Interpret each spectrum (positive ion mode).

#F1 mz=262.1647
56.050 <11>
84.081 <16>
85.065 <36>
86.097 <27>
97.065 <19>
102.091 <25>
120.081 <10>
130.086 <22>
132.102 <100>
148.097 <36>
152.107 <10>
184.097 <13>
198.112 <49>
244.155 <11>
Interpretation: C12H24NO5+; most likely C12H23NO5 as [M+H]+. No structure assigned. Likely class: Carboxylic acids and derivatives. Estimated probability 0.97. RT = 1.8 min.
Fragment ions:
244.155 C12H22NO4+ loss of H2O
198.112 C10H16NO3+ loss of C2H8O2
184.097 C9H14NO3+ loss of C3H10O2
152.107 C9H14NO+ loss of C3H10O4
148.097 C6H14NO3+ loss of C6H10O2
132.102 C6H14NO2+ loss of C6H10O3
130.086 C6H12NO2+ loss of C6H12O3
120.081 C8H10N+ loss of C4H14O5
102.091 C5H12NO+ loss of C7H12O4
97.065 C6H9O+ loss of C6H15NO4
86.097 C5H12N+ loss of C7H12O5
85.065 C5H9O+ loss of C7H15NO4
84.081 C5H10N+ loss of C7H14O5
56.050 C3H6N+

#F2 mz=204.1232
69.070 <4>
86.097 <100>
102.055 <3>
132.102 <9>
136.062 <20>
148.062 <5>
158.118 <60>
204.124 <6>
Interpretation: Composition C9H18NO4+; not identified further. Likely class: Carboxylic acids and derivatives. Estimated probability 1.00. RT = 1.9 min.
Fragment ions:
204.124 precursor
158.118 C8H16NO2+ loss of CH2O2
132.102 C6H14NO2+ loss of C3H4O2
86.097 C5H12N+ loss of C4H6O4

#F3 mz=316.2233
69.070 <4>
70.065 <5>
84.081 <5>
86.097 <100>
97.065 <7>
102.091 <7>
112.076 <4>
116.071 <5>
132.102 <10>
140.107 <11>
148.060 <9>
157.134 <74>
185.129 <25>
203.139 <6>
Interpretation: C15H30N3O4+; most likely C15H29N3O4 as [M+H]+. No structure assigned. Estimated probability 0.96. RT = 1.9 min.
Ranked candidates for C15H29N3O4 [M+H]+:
Ala-Ile-Ile, CCC(C)C(NC(=O)C(NC(=O)C(C)N)C(C)CC)C(=O)O (0.08)
Ala-Ile-Leu, CCC(C)C(NC(=O)C(C)N)C(=O)NC(CC(C)C)C(=O)O (0.06)
Ala-Leu-Ile, CCC(C)C(NC(=O)C(CC(C)C)NC(=O)C(C)N)C(=O)O (0.05)
Ala-Leu-Leu, CC(C)CC(NC(=O)C(CC(C)C)NC(=O)C(C)N)C(=O)O (0.03)
none of these (0.78)
Fragment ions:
203.139 C9H19N2O3+ loss of C6H11NO
185.129 C9H17N2O2+ loss of C6H13NO2
157.134 C8H17N2O+ loss of C7H13NO3
148.060 C5H10NO4+ loss of C10H20N2
140.107 C8H14NO+ loss of C7H16N2O3
132.102 C6H14NO2+ loss of C9H16N2O2
116.071 C5H10NO2+
112.076 C6H10NO+
102.091 C5H12NO+
97.065 C6H9O+
86.097 C5H12N+
84.081 C5H10N+
70.065 C4H8N+
69.070 C5H9+

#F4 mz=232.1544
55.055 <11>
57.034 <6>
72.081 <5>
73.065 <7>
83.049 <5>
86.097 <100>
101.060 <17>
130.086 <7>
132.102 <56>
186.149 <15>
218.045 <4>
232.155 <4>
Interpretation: Composition C11H22NO4+; not identified further. Likely class: Carboxylic acids and derivatives. Estimated probability 1.00. RT = 2.0 min.
Fragment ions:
232.155 precursor
186.149 C10H20NO2+ loss of CH2O2
132.102 C6H14NO2+ loss of C5H8O2
130.086 C6H12NO2+ loss of C5H10O2
101.060 C5H9O2+ loss of C6H13NO2
86.097 C5H12N+ loss of C6H10O4
83.049 C5H7O+ loss of C6H15NO3
73.065 C4H9O+ loss of C7H13NO3
72.081 C4H10N+ loss of C7H12O4
57.034 C3H5O+ loss of C8H17NO3
55.055 C4H7+ loss of C7H15NO4

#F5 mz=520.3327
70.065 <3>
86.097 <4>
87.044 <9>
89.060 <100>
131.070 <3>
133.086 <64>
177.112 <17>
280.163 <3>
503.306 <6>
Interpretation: Putatively undecaethylene glycol (C22H46O12, [M+NH4]+): OCCOCCOCCOCCOCCOCCOCCOCCOCCOCCOCCO. Compound class: Organooxygen compounds. RT = 2.0 min.
Fragment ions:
503.306 C22H47O12+ loss of NH3
177.112 C8H17O4+ (piece *CCOCCOCCOCCO)
133.086 C6H13O3+ (piece *CCOCCOCCO)
131.070 C6H11O3+
89.060 C4H9O2+ (piece *CCOCCO)
87.044 C4H7O2+

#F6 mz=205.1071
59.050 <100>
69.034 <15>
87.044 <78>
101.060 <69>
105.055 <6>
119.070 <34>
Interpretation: C9H17O5+; most likely C9H16O5 as [M+H]+. No structure assigned. Estimated probability 0.98. RT = 2.1 min.
Ranked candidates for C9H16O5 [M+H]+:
[(2R)-4-methoxy-4-oxobutan-2-yl] (3R)-3-hydroxybutanoate, COC(=O)CC(C)OC(=O)CC(C)O (in silico) (0.11)
none of these (0.89)
Fragment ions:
119.070 C5H11O3+ loss of C4H6O2
105.055 C4H9O3+ loss of C5H8O2
101.060 C5H9O2+ loss of C4H8O3
87.044 C4H7O2+ loss of C5H10O3
69.034 C4H5O+ loss of C5H12O4
59.050 C3H7O+ loss of C6H10O4

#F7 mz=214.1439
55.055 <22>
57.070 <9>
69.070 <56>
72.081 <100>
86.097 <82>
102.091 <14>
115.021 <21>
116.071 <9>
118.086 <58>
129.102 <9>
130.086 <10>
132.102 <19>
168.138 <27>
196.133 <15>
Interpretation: Composition C11H20NO3+; not identified further. Likely class: Carboxylic acids and derivatives. Estimated probability 1.00. RT = 2.1 min.
Fragment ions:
196.133 C11H18NO2+ loss of H2O
168.138 C10H18NO+ loss of CH2O2
132.102 C6H14NO2+ loss of C5H6O
130.086 C6H12NO2+ loss of C5H8O
118.086 C5H12NO2+ loss of C6H8O
116.071 C5H10NO2+ loss of C6H10O
102.091 C5H12NO+ loss of C6H8O2
86.097 C5H12N+ loss of C6H8O3
72.081 C4H10N+ loss of C7H10O3
69.070 C5H9+ loss of C6H11NO3
57.070 C4H9+ loss of C7H11NO3
55.055 C4H7+ loss of C7H13NO3

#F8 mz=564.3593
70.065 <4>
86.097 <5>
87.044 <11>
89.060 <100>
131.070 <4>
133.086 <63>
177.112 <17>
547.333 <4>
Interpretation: Composition C24H54NO13+; not identified further. Likely class: Organooxygen compounds. Estimated probability 1.00. RT = 2.1 min.
Fragment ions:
547.333 C24H51O13+ loss of NH3
177.112 C8H17O4+
133.086 C6H13O3+
89.060 C4H9O2+
87.044 C4H7O2+

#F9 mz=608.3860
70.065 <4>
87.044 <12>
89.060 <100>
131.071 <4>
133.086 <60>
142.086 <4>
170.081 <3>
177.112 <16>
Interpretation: [M+NH4]+ of C26H54O14. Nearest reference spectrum HO-PEG13-OH, OCCOCCOCCOCCOCCOCCOCCOCCOCCOCCOCCOCCOCCO; the fit is partial, so an isomer is as likely. RT = 2.1 min.
Fragment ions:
177.112 C8H17O4+
133.086 C6H13O3+
89.060 C4H9O2+
87.044 C4H7O2+

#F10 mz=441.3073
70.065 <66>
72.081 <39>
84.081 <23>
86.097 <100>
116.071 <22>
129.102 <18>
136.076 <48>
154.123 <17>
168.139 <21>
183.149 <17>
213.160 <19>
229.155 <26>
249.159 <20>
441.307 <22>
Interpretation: C22H41N4O5+; most likely C22H40N4O5 as [M+H]+. No structure assigned. Estimated probability 0.95. RT = 2.3 min.
Fragment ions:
441.307 precursor
249.159 C14H21N2O2+ loss of C8H20N2O3
229.155 C11H21N2O3+
213.160 C11H21N2O2+
183.149 C10H19N2O+
168.139 C10H18NO+
154.123 C9H16NO+
136.076 C8H10NO+
129.102 C6H13N2O+
116.071 C5H10NO2+
86.097 C5H12N+
84.081 C5H10N+
72.081 C4H10N+
70.065 C4H8N+

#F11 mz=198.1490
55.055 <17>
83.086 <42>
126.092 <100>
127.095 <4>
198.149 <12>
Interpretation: Composition C11H20NO2+; not identified further. Estimated probability 1.00. RT = 2.6 min.
Fragment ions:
198.149 precursor
126.092 C7H12NO+ loss of C4H8O
83.086 C6H11+ loss of C5H9NO2
55.055 C4H7+ loss of C7H13NO2

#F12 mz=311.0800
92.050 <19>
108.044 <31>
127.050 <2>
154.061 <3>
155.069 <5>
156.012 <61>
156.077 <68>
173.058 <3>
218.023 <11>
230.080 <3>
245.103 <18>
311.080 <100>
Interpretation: [M+H]+, C12H14N4O4S, COc1cc(NS(=O)(=O)c2ccc(N)cc2)nc(OC)n1, Sulfadimethoxine [level 2] The isomer Sulfadoxine (COc1ncnc(NS(=O)(=O)c2ccc(N)cc2)c1OC) fits about as well. (Benzenoids / Benzene and substituted derivatives). RT = 2.6 min.
Fragment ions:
311.080 precursor
245.103 C12H13N4O2+ loss of H2O2S
218.023 C6H8N3O4S+ loss of C6H7N
156.077 C6H10N3O2+ loss of C6H5NO2S
156.012 C6H6NO2S+ loss of C6H9N3O2
154.061 C6H8N3O2+ loss of C6H7NO2S
127.050 C5H7N2O2+ loss of C7H8N2O2S
108.044 C6H6NO+
92.050 C6H6N+

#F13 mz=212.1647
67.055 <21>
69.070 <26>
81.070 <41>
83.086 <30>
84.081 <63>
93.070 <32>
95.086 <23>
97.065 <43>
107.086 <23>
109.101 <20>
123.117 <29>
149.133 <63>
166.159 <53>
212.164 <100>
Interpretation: Composition C12H22NO2+; not identified further. Estimated probability 0.99. RT = 2.8 min.
Fragment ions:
212.164 precursor
166.159 C11H20N+ loss of CH2O2
149.133 C11H17+ loss of CH5NO2
123.117 C9H15+ loss of C3H7NO2
109.101 C8H13+ loss of C4H9NO2
107.086 C8H11+ loss of C4H11NO2
97.065 C6H9O+ loss of C6H13NO
95.086 C7H11+ loss of C5H11NO2
93.070 C7H9+ loss of C5H13NO2
84.081 C5H10N+ loss of C7H12O2
83.086 C6H11+ loss of C6H11NO2
81.070 C6H9+ loss of C6H13NO2
69.070 C5H9+ loss of C7H13NO2
67.055 C5H7+ loss of C7H15NO2

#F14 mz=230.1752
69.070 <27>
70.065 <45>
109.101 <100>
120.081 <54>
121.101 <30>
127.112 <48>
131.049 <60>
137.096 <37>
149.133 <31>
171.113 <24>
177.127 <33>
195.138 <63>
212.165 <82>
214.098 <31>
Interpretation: Composition C12H24NO3+; not identified further. Estimated probability 0.99. RT = 2.8 min.
Fragment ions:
212.165 C12H22NO2+ loss of H2O
195.138 C12H19O2+ loss of H2O + NH3
177.127 C12H17O+ loss of 2 H2O + NH3
149.133 C11H17+ loss of CH7NO3
137.096 C9H13O+ loss of C3H11NO2
127.112 C8H15O+ loss of C4H9NO2
121.101 C9H13+ loss of C3H11NO3
120.081 C8H10N+ loss of C4H14O3
109.101 C8H13+ loss of C4H11NO3
70.065 C4H8N+ loss of C8H16O3
69.070 C5H9+ loss of C7H15NO3

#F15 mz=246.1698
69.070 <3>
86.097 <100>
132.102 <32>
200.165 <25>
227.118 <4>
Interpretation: Composition C12H24NO4+; not identified further. Likely class: Carboxylic acids and derivatives. Estimated probability 1.00. RT = 2.8 min.
Fragment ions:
200.165 C11H22NO2+ loss of CH2O2
132.102 C6H14NO2+ loss of C6H10O2
86.097 C5H12N+ loss of C7H12O4

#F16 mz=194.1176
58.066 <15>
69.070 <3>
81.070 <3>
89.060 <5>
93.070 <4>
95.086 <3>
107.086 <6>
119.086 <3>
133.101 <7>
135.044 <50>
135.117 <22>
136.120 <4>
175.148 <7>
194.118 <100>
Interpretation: Composition C11H16NO2+; not identified further. Estimated probability 1.00. RT = 2.9 min.
Ranked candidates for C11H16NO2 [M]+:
(4-carboxyphenyl)methyl-trimethylazanium, C[N+](C)(C)Cc1ccc(C(=O)O)cc1 (0.30)
none of these (0.70)
Fragment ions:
194.118 precursor
135.117 C10H15+ loss of CHNO2
135.044 C8H7O2+ loss of C3H9N
133.101 C10H13+ loss of CH3NO2
119.086 C9H11+ loss of C2H5NO2
107.086 C8H11+ loss of C3H5NO2
95.086 C7H11+ loss of C4H5NO2
93.070 C7H9+ loss of C4H7NO2
81.070 C6H9+ loss of C5H7NO2
69.070 C5H9+ loss of C6H7NO2
58.066 C3H8N+ loss of C8H8O2

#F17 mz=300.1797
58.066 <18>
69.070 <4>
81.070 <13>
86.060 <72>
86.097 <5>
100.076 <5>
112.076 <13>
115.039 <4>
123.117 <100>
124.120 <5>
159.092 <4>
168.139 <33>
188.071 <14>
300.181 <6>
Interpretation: Composition C15H26NO5+; not identified further. Estimated probability 1.00. RT = 3.0 min.
Fragment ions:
300.181 precursor
168.139 C10H18NO+ loss of C5H8O4
123.117 C9H15+ loss of C6H11NO5
112.076 C6H10NO+ loss of C9H16O4
100.076 C5H10NO+
86.097 C5H12N+
86.060 C4H8NO+
81.070 C6H9+
69.070 C5H9+
58.066 C3H8N+

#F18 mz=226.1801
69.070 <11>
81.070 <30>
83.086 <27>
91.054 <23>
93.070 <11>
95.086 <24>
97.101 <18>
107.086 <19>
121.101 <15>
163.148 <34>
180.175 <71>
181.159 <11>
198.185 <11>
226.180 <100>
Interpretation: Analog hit: FA 13:1;O2 | [M+H-H2O]+ | delta -0.9840 | +HN -O. That gives C13H24NO2+. Likely change: O replaced by NH (such as acid to amide). Treat the relationship as a lead only. RT = 3.0 min.
Fragment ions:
226.180 precursor
181.159 C12H21O+ loss of CH3NO
180.175 C12H22N+ loss of CH2O2
163.148 C12H19+ loss of CH5NO2
121.101 C9H13+ loss of C4H11NO2
107.086 C8H11+ loss of C5H13NO2
97.101 C7H13+ loss of C6H11NO2
95.086 C7H11+ loss of C6H13NO2
93.070 C7H9+ loss of C6H15NO2
83.086 C6H11+ loss of C7H13NO2
81.070 C6H9+ loss of C7H15NO2
69.070 C5H9+ loss of C8H15NO2

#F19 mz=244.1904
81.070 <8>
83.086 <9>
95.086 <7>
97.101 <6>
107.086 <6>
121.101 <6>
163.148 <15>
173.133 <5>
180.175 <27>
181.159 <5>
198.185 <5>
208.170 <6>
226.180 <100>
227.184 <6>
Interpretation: C13H26NO3+; most likely C13H25NO3 as [M+H]+. No structure assigned. Likely class: Fatty Acyls. Estimated probability 0.99. RT = 3.0 min.
Ranked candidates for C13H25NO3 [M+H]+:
13-amino-13-oxotridecanoic acid, NC(=O)CCCCCCCCCCCC(=O)O (in silico) (0.21)
none of these (0.79)
Fragment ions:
226.180 C13H24NO2+ loss of H2O
208.170 C13H22NO+ loss of 2 H2O
198.185 C12H24NO+ loss of CH2O2
181.159 C12H21O+ loss of CH5NO2
180.175 C12H22N+ loss of CH2O2 + H2O
173.133 C13H17+ loss of H9NO3
163.148 C12H19+ loss of CH7NO3
121.101 C9H13+ loss of C4H13NO3
107.086 C8H11+ loss of C5H15NO3
97.101 C7H13+ loss of C6H13NO3
95.086 C7H11+ loss of C6H15NO3
83.086 C6H11+ loss of C7H15NO3
81.070 C6H9+ loss of C7H17NO3

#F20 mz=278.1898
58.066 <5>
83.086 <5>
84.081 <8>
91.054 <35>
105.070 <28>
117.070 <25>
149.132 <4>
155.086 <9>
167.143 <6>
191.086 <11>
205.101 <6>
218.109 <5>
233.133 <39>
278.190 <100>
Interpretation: Neutral formula C20H23N ([M+H]+); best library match Amitriptyline, SMILES CN(C)CCC=C1c2ccccc2CCc2ccccc21. Class: Benzenoids / Dibenzocycloheptenes. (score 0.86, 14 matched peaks). RT = 3.1 min.
Fragment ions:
278.190 precursor
233.133 C18H17+ loss of C2H7N
218.109 C17H14+•
205.101 C16H13+ (piece *C=C1c2ccccc2CCc2ccccc21)
191.086 C15H11+ loss of C5H13N
155.086 C12H11+ loss of C8H13N
117.070 C9H9+ loss of C11H15N
105.070 C8H9+ loss of C12H15N
91.054 C7H7+ benzyl/tropylium
84.081 C5H10N+ loss of C15H14
58.066 C3H8N+ dimethyliminium

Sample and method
Source given for the study: environmental samples
Mass spectrometer: Q Exactive
Preparation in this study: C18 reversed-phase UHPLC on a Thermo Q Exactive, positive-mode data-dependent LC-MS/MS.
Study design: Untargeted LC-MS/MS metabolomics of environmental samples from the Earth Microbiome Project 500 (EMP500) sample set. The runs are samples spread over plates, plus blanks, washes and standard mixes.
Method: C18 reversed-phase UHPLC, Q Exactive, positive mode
Project: EMP 500 Metabolomics
Tags: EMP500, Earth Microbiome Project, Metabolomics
